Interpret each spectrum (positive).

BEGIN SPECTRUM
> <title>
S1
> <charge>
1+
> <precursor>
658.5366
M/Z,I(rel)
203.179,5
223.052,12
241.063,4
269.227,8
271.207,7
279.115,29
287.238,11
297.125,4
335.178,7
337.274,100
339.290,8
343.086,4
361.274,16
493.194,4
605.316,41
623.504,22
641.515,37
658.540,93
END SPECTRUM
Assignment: Ion formula probably C41H72NO5+. RT = 438 s.
Fragment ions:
203.179 C15H23+
269.227 C20H29+
271.207 C19H27O+
287.238 C20H31O+
337.274 C21H37O3+
339.290 C21H39O3+
361.274 C23H37O3+
623.504 C41H67O4+
641.515 C41H69O5+
658.540 C41H72NO5+ precursor

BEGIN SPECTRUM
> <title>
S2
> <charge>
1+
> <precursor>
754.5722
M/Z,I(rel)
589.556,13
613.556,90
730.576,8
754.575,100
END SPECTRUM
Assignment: The ion is C43H81NO7P+. Likely class: Glycerophospholipids. Confidence 0.96. RT = 449 s.
Fragment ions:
589.556 C39H73O3+
613.556 C41H73O3+
754.575 C43H81NO7P+ precursor

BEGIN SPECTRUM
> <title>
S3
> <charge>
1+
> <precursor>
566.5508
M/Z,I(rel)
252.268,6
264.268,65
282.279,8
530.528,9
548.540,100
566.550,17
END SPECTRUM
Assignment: Cer 18:1;O2/18:0, C36H71NO3, [M+H]+; ceramide by its class-specific fragments. RT = 452 s.
Fragment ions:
252.268 C17H34N+
264.268 C18H34N+
282.279 C18H36NO+
530.528 C36H68NO+
548.540 C36H70NO2+
566.550 C36H72NO3+ precursor

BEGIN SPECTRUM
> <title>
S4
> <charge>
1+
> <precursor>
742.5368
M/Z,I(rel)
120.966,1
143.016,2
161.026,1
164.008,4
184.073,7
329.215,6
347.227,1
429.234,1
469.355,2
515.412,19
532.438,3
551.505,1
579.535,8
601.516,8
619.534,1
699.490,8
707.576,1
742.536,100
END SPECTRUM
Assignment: The ion is C39H78NNaO8P+. Likely class: Glycerophospholipids. Confidence 0.95. RT = 443 s.
Fragment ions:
164.008 C2H8NNaO4P+
601.516 C37H70NaO4+
699.490 C37H73NaO8P+
742.536 C39H78NNaO8P+ precursor

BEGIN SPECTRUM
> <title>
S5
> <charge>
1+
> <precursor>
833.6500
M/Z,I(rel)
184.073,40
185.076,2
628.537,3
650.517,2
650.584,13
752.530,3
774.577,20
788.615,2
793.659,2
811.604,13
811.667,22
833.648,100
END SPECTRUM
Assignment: The ion is C47H91N2NaO6P+. Likely class: Sphingolipids. Confidence 0.95. RT = 445 s.
Fragment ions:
628.537 C35H76NNaO4P+
774.577 C44H82NNaO6P+
833.648 C47H91N2NaO6P+ precursor

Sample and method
Species: Mus musculus
Study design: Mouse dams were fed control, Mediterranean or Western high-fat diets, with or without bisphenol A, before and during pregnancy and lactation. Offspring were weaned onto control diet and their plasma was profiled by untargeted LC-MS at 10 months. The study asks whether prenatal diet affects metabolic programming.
Time: 10 months
Treatment: maternal Mediterranean diet plus BPA
Material: plasma
Dataset: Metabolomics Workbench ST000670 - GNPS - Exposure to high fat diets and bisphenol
